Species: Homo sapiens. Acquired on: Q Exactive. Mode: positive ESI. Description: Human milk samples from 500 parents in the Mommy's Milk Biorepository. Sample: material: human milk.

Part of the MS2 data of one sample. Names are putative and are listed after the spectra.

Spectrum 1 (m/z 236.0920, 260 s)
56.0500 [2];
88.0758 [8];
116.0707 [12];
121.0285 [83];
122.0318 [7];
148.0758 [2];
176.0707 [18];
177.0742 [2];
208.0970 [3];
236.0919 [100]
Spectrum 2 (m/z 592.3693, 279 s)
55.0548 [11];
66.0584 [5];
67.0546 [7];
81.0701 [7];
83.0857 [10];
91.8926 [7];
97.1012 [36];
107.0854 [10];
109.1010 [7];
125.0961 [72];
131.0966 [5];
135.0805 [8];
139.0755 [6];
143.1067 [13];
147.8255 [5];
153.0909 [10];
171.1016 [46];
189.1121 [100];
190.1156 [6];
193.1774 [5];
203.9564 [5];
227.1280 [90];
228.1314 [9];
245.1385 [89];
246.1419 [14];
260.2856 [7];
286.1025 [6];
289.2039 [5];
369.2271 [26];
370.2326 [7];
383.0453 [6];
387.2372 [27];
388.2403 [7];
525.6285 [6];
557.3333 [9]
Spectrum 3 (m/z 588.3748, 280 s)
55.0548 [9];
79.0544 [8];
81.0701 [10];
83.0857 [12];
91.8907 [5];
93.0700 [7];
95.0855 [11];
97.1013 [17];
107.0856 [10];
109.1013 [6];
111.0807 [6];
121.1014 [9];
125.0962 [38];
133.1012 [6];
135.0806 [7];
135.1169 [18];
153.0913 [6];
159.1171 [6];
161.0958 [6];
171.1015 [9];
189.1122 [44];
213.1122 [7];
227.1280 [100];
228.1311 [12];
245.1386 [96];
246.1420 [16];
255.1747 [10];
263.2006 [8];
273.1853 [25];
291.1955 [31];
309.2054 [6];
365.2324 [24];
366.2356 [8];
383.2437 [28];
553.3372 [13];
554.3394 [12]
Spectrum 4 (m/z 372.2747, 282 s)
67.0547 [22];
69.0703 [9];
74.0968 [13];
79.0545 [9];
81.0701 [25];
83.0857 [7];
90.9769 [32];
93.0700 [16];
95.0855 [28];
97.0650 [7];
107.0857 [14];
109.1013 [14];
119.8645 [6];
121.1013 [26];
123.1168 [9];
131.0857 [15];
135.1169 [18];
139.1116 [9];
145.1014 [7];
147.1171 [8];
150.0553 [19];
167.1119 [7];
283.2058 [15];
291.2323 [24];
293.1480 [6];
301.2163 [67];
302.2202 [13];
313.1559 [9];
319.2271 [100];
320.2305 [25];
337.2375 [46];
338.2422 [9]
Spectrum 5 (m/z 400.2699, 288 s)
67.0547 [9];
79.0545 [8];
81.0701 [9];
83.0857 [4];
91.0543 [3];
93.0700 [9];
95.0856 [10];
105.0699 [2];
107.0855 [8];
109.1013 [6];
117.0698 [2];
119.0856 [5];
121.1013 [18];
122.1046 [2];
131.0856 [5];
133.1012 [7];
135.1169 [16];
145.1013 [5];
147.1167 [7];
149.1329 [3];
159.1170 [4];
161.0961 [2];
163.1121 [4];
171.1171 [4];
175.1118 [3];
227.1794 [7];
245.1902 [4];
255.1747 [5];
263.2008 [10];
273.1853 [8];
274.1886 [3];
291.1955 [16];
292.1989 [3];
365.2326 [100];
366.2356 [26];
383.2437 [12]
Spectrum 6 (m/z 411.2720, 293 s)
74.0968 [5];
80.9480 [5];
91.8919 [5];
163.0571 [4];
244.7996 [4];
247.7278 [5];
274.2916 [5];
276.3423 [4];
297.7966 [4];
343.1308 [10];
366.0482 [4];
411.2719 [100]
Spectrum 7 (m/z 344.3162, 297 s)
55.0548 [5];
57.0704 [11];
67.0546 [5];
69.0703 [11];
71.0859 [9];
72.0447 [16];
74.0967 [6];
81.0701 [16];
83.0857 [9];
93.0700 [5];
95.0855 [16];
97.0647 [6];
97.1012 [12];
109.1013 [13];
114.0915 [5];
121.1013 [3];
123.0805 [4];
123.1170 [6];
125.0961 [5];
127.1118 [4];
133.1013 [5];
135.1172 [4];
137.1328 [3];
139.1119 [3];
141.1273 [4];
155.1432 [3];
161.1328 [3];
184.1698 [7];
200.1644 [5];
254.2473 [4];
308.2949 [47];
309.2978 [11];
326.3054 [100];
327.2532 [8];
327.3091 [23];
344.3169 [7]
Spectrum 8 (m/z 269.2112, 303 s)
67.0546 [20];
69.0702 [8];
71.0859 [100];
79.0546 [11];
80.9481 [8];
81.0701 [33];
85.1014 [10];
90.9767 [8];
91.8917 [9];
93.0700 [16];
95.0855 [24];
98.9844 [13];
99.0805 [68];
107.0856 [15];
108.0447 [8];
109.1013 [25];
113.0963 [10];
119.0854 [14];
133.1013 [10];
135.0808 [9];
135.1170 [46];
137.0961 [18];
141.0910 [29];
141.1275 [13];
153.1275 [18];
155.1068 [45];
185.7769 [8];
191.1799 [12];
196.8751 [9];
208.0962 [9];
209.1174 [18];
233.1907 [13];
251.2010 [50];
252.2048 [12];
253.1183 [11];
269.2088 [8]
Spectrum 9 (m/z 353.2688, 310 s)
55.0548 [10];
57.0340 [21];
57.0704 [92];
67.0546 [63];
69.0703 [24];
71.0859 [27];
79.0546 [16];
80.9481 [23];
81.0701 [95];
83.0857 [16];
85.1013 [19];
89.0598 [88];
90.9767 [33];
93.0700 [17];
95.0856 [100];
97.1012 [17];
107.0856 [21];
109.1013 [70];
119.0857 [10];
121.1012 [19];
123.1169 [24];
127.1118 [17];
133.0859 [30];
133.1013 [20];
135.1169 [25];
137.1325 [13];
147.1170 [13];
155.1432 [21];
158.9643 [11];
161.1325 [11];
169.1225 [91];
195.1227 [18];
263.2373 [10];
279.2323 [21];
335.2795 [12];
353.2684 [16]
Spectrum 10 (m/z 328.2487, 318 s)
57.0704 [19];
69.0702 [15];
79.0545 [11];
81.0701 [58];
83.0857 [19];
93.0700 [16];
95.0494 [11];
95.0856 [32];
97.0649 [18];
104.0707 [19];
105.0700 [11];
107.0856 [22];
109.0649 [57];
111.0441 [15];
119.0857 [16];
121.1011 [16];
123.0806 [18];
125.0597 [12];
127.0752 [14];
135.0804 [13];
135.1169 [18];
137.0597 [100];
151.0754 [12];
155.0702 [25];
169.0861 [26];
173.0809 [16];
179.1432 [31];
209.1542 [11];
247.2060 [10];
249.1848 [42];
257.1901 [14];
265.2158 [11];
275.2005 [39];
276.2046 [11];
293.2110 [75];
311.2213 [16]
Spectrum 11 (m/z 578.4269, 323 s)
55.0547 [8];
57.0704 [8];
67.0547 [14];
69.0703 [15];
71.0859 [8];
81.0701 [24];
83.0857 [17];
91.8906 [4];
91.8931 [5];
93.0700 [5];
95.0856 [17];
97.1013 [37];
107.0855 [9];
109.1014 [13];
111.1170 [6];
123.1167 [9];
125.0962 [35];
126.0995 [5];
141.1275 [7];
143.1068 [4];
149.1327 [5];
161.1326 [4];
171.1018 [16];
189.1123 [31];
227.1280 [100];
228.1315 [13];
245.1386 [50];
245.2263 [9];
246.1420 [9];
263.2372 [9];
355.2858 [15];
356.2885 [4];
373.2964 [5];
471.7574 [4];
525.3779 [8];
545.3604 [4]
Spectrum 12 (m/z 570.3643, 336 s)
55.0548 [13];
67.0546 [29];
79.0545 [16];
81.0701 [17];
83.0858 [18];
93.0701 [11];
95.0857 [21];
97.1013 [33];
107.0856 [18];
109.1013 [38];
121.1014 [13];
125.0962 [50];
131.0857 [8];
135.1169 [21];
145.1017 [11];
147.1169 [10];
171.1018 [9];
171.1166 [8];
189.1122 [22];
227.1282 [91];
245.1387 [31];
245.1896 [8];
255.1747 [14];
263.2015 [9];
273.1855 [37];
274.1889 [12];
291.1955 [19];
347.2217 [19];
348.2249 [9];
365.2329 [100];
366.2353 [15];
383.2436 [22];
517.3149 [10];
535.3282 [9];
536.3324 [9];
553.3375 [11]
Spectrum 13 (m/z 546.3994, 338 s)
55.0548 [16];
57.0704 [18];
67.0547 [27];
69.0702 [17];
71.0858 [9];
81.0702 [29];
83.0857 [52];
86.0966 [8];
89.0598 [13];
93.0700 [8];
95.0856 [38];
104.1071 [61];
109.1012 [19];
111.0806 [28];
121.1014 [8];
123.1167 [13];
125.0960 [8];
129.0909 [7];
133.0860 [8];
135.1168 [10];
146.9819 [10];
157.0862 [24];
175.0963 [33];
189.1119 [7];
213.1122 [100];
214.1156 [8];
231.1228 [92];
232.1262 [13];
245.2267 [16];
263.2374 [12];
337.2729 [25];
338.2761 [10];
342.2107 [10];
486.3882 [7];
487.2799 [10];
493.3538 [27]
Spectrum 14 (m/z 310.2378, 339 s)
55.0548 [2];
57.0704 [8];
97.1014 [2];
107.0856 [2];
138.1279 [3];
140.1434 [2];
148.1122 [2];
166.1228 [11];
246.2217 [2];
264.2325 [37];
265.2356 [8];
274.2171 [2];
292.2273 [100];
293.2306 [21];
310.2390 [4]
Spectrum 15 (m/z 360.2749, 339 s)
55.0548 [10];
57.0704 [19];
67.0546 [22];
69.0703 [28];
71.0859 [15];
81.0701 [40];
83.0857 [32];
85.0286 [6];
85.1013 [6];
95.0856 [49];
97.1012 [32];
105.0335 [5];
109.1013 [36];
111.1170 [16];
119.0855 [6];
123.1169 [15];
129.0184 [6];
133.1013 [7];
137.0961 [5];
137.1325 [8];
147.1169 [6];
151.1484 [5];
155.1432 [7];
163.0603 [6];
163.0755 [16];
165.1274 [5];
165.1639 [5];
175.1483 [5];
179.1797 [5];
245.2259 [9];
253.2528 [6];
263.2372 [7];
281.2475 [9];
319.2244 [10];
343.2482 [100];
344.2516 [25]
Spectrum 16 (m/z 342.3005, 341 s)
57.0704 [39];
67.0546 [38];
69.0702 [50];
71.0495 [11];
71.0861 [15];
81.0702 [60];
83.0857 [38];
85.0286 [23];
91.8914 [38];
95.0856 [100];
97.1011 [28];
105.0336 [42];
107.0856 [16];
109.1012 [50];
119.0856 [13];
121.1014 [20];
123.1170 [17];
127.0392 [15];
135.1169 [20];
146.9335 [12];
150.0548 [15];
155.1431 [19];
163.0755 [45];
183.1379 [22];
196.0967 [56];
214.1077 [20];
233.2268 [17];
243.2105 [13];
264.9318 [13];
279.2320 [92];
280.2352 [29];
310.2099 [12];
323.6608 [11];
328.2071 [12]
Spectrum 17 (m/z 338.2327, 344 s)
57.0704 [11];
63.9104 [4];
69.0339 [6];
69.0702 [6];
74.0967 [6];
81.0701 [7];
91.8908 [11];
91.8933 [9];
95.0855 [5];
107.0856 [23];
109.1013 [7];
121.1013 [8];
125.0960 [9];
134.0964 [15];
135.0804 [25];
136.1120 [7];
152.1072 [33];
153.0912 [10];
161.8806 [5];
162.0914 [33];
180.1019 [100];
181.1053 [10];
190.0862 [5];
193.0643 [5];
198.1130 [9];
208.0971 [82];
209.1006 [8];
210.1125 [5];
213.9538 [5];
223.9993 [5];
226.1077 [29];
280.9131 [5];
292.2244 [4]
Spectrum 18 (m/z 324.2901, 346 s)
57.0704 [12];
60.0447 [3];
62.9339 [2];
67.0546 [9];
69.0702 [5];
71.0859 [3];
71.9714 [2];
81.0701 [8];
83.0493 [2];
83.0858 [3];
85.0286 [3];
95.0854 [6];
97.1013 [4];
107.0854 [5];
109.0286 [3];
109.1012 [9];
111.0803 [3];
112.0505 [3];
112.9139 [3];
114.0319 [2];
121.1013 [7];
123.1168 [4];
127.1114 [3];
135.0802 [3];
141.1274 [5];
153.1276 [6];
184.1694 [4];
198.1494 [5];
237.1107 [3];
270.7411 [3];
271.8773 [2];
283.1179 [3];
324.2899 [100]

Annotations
1 (236.0920): Composition C12H14NO4+; not identified further.
Peak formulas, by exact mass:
  88.0758 C4H10NO+ (C8H4O3 lost)
  116.0707 C5H10NO2+ (C7H4O2 lost)
  121.0285 C7H5O2+ (C5H9NO2 lost)
  176.0707 C10H10NO2+ (C2H4O2 lost)
  236.0919 C12H14NO4+ (precursor)
2 (592.3693): Likely formula C29H50O11 ([M+NH4]+, ion C29H54NO11+).
Peak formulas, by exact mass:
  55.0548 C4H7+
  67.0546 C5H7+
  81.0701 C6H9+
  83.0857 C6H11+
  97.1012 C7H13+
  107.0854 C8H11+
  109.1010 C8H13+
  125.0961 C8H13O+
  135.0805 C9H11O+
  139.0755 C8H11O2+
  143.1067 C8H15O2+
  153.0909 C9H13O2+
  171.1016 C9H15O3+
  189.1121 C9H17O4+
  227.1280 C12H19O4+
  245.1385 C12H21O5+
  369.2271 C20H33O6+
  387.2372 C20H35O7+
  557.3333 C29H49O10+ (H2O + NH3 lost)
3 (588.3748): Likely formula C30H50O10 ([M+NH4]+, ion C30H54NO10+).
Peak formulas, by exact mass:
  55.0548 C4H7+
  79.0544 C6H7+
  81.0701 C6H9+
  83.0857 C6H11+
  93.0700 C7H9+
  95.0855 C7H11+
  97.1013 C7H13+
  107.0856 C8H11+
  109.1013 C8H13+
  111.0807 C7H11O+
  121.1014 C9H13+
  125.0962 C8H13O+
  133.1012 C10H13+
  135.0806 C9H11O+
  135.1169 C10H15+
  153.0913 C9H13O2+
  159.1171 C12H15+
  161.0958 C11H13O+
  171.1015 C9H15O3+
  189.1122 C9H17O4+
  213.1122 C11H17O4+
  227.1280 C12H19O4+
  245.1386 C12H21O5+
  255.1747 C18H23O+
  263.2006 C17H27O2+
  273.1853 C18H25O2+
  291.1955 C18H27O3+
  309.2054 C18H29O4+
  365.2324 C21H33O5+
  383.2437 C21H35O6+
  553.3372 C30H49O9+ (H2O + NH3 lost)
4 (372.2747): Likely formula C20H34O5 ([M+NH4]+, ion C20H38NO5+).
Peak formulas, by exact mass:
  67.0547 C5H7+
  69.0703 C5H9+
  79.0545 C6H7+
  81.0701 C6H9+
  83.0857 C6H11+
  93.0700 C7H9+
  95.0855 C7H11+
  97.0650 C6H9O+
  107.0857 C8H11+
  109.1013 C8H13+
  121.1013 C9H13+
  123.1168 C9H15+
  131.0857 C10H11+
  135.1169 C10H15+
  139.1116 C9H15O+
  145.1014 C11H13+
  147.1171 C11H15+
  150.0553 C8H8NO2+
  283.2058 C20H27O+ (H11NO4 lost)
  291.2323 C19H31O2+ (CH7NO3 lost)
  301.2163 C20H29O2+ (H9NO3 lost)
  319.2271 C20H31O3+ (2 H2O + NH3 lost)
  337.2375 C20H33O4+ (H2O + NH3 lost)
5 (400.2699): Likely formula C21H34O6 ([M+NH4]+, ion C21H38NO6+).
Peak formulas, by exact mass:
  67.0547 C5H7+
  79.0545 C6H7+
  81.0701 C6H9+
  93.0700 C7H9+
  95.0856 C7H11+
  107.0855 C8H11+
  109.1013 C8H13+
  119.0856 C9H11+
  121.1013 C9H13+
  131.0856 C10H11+
  133.1012 C10H13+
  135.1169 C10H15+
  145.1013 C11H13+
  147.1167 C11H15+
  163.1121 C11H15O+
  255.1747 C18H23O+ (C3H15NO5 lost)
  263.2008 C17H27O2+ (C4H11NO4 lost)
  273.1853 C18H25O2+ (C3H13NO4 lost)
  291.1955 C18H27O3+ (C3H11NO3 lost)
  365.2326 C21H33O5+ (H2O + NH3 lost)
  383.2437 C21H35O6+ (NH3 lost)
6 (411.2720): No confident match or formula.
7 (344.3162): Likely formula C20H41NO3 ([M+H]+, ion C20H42NO3+).
Candidates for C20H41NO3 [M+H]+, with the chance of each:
  9,10-dihydroxy-N,N-dimethyloctadecanamide, CCCCCCCCC(O)C(O)CCCCCCCC(=O)N(C)C, p=0.16
  other, p=0.84
Peak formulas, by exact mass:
  55.0548 C4H7+
  57.0704 C4H9+
  67.0546 C5H7+
  69.0703 C5H9+
  71.0859 C5H11+
  72.0447 C3H6NO+
  74.0967 C4H12N+
  81.0701 C6H9+
  83.0857 C6H11+
  93.0700 C7H9+
  95.0855 C7H11+
  97.0647 C6H9O+
  97.1012 C7H13+
  109.1013 C8H13+
  114.0915 C6H12NO+
  123.1170 C9H15+
  125.0961 C8H13O+
  127.1118 C8H15O+
  133.1013 C10H13+
  135.1172 C10H15+
  184.1698 C11H22NO+ (C9H20O2 lost)
  200.1644 C11H22NO2+ (C9H20O lost)
  308.2949 C20H38NO+ (2 H2O lost)
  326.3054 C20H40NO2+ (H2O lost)
  344.3169 C20H42NO3+ (precursor)
8 (269.2112): Composition C16H29O3+; not identified further.
Peak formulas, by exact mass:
  67.0546 C5H7+
  69.0702 C5H9+
  71.0859 C5H11+ (C11H18O3 lost)
  79.0546 C6H7+ (C10H22O3 lost)
  81.0701 C6H9+ (C10H20O3 lost)
  85.1014 C6H13+ (C10H16O3 lost)
  93.0700 C7H9+ (C9H20O3 lost)
  95.0855 C7H11+ (C9H18O3 lost)
  99.0805 C6H11O+ (C10H18O2 lost)
  107.0856 C8H11+ (C8H18O3 lost)
  109.1013 C8H13+ (C8H16O3 lost)
  113.0963 C7H13O+ (C9H16O2 lost)
  119.0854 C9H11+ (C7H18O3 lost)
  133.1013 C10H13+ (C6H16O3 lost)
  135.0808 C9H11O+ (C7H18O2 lost)
  135.1170 C10H15+ (C6H14O3 lost)
  137.0961 C9H13O+ (C7H16O2 lost)
  141.0910 C8H13O2+ (C8H16O lost)
  141.1275 C9H17O+ (C7H12O2 lost)
  153.1275 C10H17O+ (C6H12O2 lost)
  155.1068 C9H15O2+ (C7H14O lost)
  191.1799 C14H23+ (C2H6O3 lost)
  233.1907 C16H25O+ (2 H2O lost)
  251.2010 C16H27O2+ (H2O lost)
  269.2088 C16H29O3+ (precursor)
9 (353.2688): Composition C21H37O4+; not identified further.
Peak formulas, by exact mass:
  55.0548 C4H7+
  57.0340 C3H5O+
  57.0704 C4H9+
  67.0546 C5H7+
  69.0703 C5H9+
  71.0859 C5H11+
  79.0546 C6H7+
  81.0701 C6H9+
  83.0857 C6H11+
  85.1013 C6H13+
  93.0700 C7H9+
  95.0856 C7H11+
  97.1012 C7H13+
  107.0856 C8H11+
  109.1013 C8H13+
  119.0857 C9H11+
  121.1012 C9H13+
  123.1169 C9H15+
  127.1118 C8H15O+
  133.1013 C10H13+
  135.1169 C10H15+
  137.1325 C10H17+
  147.1170 C11H15+
  155.1432 C10H19O+ (C11H18O3 lost)
  161.1325 C12H17+ (C9H20O4 lost)
  169.1225 C10H17O2+ (C11H20O2 lost)
  263.2373 C18H31O+ (C3H6O3 lost)
  279.2323 C18H31O2+ (C3H6O2 lost)
  353.2684 C21H37O4+ (precursor)
10 (328.2487): Composition C18H34NO4+; not identified further.
Peak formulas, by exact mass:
  57.0704 C4H9+
  69.0702 C5H9+
  79.0545 C6H7+
  81.0701 C6H9+
  83.0857 C6H11+
  93.0700 C7H9+
  95.0494 C6H7O+
  95.0856 C7H11+
  97.0649 C6H9O+
  105.0700 C8H9+
  107.0856 C8H11+
  109.0649 C7H9O+
  111.0441 C6H7O2+
  119.0857 C9H11+
  121.1011 C9H13+
  123.0806 C8H11O+
  125.0597 C7H9O2+
  127.0752 C7H11O2+
  135.0804 C9H11O+ (C9H23NO3 lost)
  135.1169 C10H15+ (C8H19NO4 lost)
  137.0597 C8H9O2+ (C10H25NO2 lost)
  151.0754 C9H11O2+ (C9H23NO2 lost)
  155.0702 C8H11O3+ (C10H23NO lost)
  169.0861 C9H13O3+ (C9H21NO lost)
  173.0809 C8H13O4+ (C10H21N lost)
  179.1432 C12H19O+ (C6H15NO3 lost)
  209.1542 C13H21O2+ (C5H13NO2 lost)
  247.2060 C17H27O+ (CH7NO3 lost)
  249.1848 C16H25O2+ (C2H9NO2 lost)
  257.1901 C18H25O+ (H9NO3 lost)
  265.2158 C17H29O2+ (CH5NO2 lost)
  275.2005 C18H27O2+ (2 H2O + NH3 lost)
  293.2110 C18H29O3+ (H2O + NH3 lost)
  311.2213 C18H31O4+ (NH3 lost)
11 (578.4269): Likely formula C30H56O9 ([M+NH4]+, ion C30H60NO9+). Likely class: Fatty Acyls.
Peak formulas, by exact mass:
  55.0547 C4H7+
  57.0704 C4H9+
  67.0547 C5H7+
  69.0703 C5H9+
  71.0859 C5H11+
  81.0701 C6H9+
  83.0857 C6H11+
  93.0700 C7H9+
  95.0856 C7H11+
  97.1013 C7H13+
  107.0855 C8H11+
  109.1014 C8H13+
  111.1170 C8H15+
  123.1167 C9H15+
  125.0962 C8H13O+
  141.1275 C9H17O+
  149.1327 C11H17+
  171.1018 C9H15O3+
  189.1123 C9H17O4+
  227.1280 C12H19O4+
  245.1386 C12H21O5+
  245.2263 C18H29+
  263.2372 C18H31O+
  525.3779 C30H53O7+ (2 H2O + NH3 lost)
12 (570.3643): Likely formula C30H48O9 ([M+NH4]+, ion C30H52NO9+).
Peak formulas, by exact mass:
  55.0548 C4H7+
  67.0546 C5H7+
  79.0545 C6H7+
  81.0701 C6H9+
  83.0858 C6H11+
  93.0701 C7H9+
  95.0857 C7H11+
  97.1013 C7H13+
  107.0856 C8H11+
  109.1013 C8H13+
  121.1014 C9H13+
  125.0962 C8H13O+
  131.0857 C10H11+
  135.1169 C10H15+
  145.1017 C11H13+
  147.1169 C11H15+
  171.1018 C9H15O3+
  171.1166 C13H15+
  189.1122 C9H17O4+
  227.1282 C12H19O4+
  245.1387 C12H21O5+
  245.1896 C17H25O+
  255.1747 C18H23O+
  263.2015 C17H27O2+
  273.1855 C18H25O2+
  291.1955 C18H27O3+
  347.2217 C21H31O4+
  365.2329 C21H33O5+
  383.2436 C21H35O6+ (C9H17NO3 lost)
  535.3282 C30H47O8+ (H2O + NH3 lost)
  553.3375 C30H49O9+ (NH3 lost)
13 (546.3994): Composition C29H56NO8+; not identified further.
Peak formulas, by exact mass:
  55.0548 C4H7+
  57.0704 C4H9+
  67.0547 C5H7+
  69.0702 C5H9+
  71.0858 C5H11+
  81.0702 C6H9+
  83.0857 C6H11+
  93.0700 C7H9+
  95.0856 C7H11+
  109.1012 C8H13+
  111.0806 C7H11O+
  121.1014 C9H13+
  123.1167 C9H15+
  125.0960 C8H13O+
  129.0909 C7H13O2+
  135.1168 C10H15+
  157.0862 C8H13O3+
  175.0963 C8H15O4+
  189.1119 C9H17O4+
  213.1122 C11H17O4+
  231.1228 C11H19O5+
  245.2267 C18H29+
  263.2374 C18H31O+
  493.3538 C29H49O6+ (2 H2O + NH3 lost)
14 (310.2378): Composition C18H32NO3+; not identified further.
Peak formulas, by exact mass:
  57.0704 C4H9+
  166.1228 C10H16NO+ (C8H16O2 lost)
  264.2325 C17H30NO+ (CH2O2 lost)
  292.2273 C18H30NO2+ (H2O lost)
  310.2390 C18H32NO3+ (precursor)
15 (360.2749): Likely formula C19H34O5 ([M+NH4]+, ion C19H38NO5+).
Peak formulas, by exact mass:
  55.0548 C4H7+
  57.0704 C4H9+
  67.0546 C5H7+
  69.0703 C5H9+
  71.0859 C5H11+
  81.0701 C6H9+
  83.0857 C6H11+
  85.0286 C4H5O2+
  85.1013 C6H13+
  95.0856 C7H11+
  97.1012 C7H13+
  105.0335 C7H5O+
  109.1013 C8H13+
  111.1170 C8H15+
  119.0855 C9H11+
  123.1169 C9H15+
  129.0184 C5H5O4+
  133.1013 C10H13+
  137.0961 C9H13O+
  137.1325 C10H17+
  147.1169 C11H15+
  151.1484 C11H19+
  155.1432 C10H19O+
  163.0603 C6H11O5+ (C13H27N lost)
  163.0755 C10H11O2+ (C9H27NO3 lost)
  165.1274 C11H17O+ (C8H21NO4 lost)
  165.1639 C12H21+ (C7H17NO5 lost)
  175.1483 C13H19+ (C6H19NO5 lost)
  179.1797 C13H23+ (C6H15NO5 lost)
  245.2259 C18H29+ (CH9NO5 lost)
  253.2528 C17H33O+ (C2H5NO4 lost)
  263.2372 C18H31O+ (CH7NO4 lost)
  281.2475 C18H33O2+ (CH5NO3 lost)
  343.2482 C19H35O5+ (NH3 lost)
16 (342.3005): Likely formula C20H36O3 ([M+NH4]+, ion C20H40NO3+).
Peak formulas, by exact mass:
  57.0704 C4H9+
  67.0546 C5H7+
  69.0702 C5H9+
  71.0495 C4H7O+
  71.0861 C5H11+
  81.0702 C6H9+
  83.0857 C6H11+
  85.0286 C4H5O2+
  95.0856 C7H11+
  97.1011 C7H13+
  105.0336 C7H5O+
  107.0856 C8H11+
  109.1012 C8H13+
  119.0856 C9H11+
  121.1014 C9H13+
  123.1170 C9H15+
  127.0392 C6H7O3+
  135.1169 C10H15+
  155.1431 C10H19O+ (C10H21NO2 lost)
  183.1379 C11H19O2+ (C9H21NO lost)
  233.2268 C17H29+ (C3H11NO3 lost)
  243.2105 C18H27+ (C2H13NO3 lost)
  279.2320 C18H31O2+ (C2H9NO lost)
17 (338.2327): Likely formula C19H31NO4 ([M+H]+, ion C19H32NO4+).
Peak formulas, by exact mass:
  57.0704 C4H9+
  69.0339 C4H5O+
  69.0702 C5H9+
  74.0967 C4H12N+
  81.0701 C6H9+
  95.0855 C7H11+
  107.0856 C8H11+
  109.1013 C8H13+
  121.1013 C9H13+
  125.0960 C8H13O+
  134.0964 C9H12N+
  135.0804 C9H11O+
  136.1120 C9H14N+
  152.1072 C9H14NO+ (C10H18O3 lost)
  153.0912 C9H13O2+ (C10H19NO2 lost)
  162.0914 C10H12NO+ (C9H20O3 lost)
  180.1019 C10H14NO2+ (C9H18O2 lost)
  198.1130 C10H16NO3+ (C9H16O lost)
  208.0971 C11H14NO3+ (C8H18O lost)
  210.1125 C11H16NO3+ (C8H16O lost)
  226.1077 C11H16NO4+ (C8H16 lost)
18 (324.2901): Composition C20H38NO2+; not identified further.
Peak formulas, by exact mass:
  57.0704 C4H9+
  60.0447 C2H6NO+
  67.0546 C5H7+
  69.0702 C5H9+
  71.0859 C5H11+
  81.0701 C6H9+
  83.0493 C5H7O+
  83.0858 C6H11+
  85.0286 C4H5O2+
  95.0854 C7H11+
  97.1013 C7H13+
  107.0854 C8H11+
  109.0286 C6H5O2+
  109.1012 C8H13+
  111.0803 C7H11O+
  121.1013 C9H13+
  123.1168 C9H15+
  127.1114 C8H15O+ (C12H23NO lost)
  135.0802 C9H11O+ (C11H27NO lost)
  141.1274 C9H17O+ (C11H21NO lost)
  153.1276 C10H17O+ (C10H21NO lost)
  184.1694 C11H22NO+ (C9H16O lost)
  198.1494 C11H20NO2+ (C9H18 lost)
  324.2899 C20H38NO2+ (precursor)
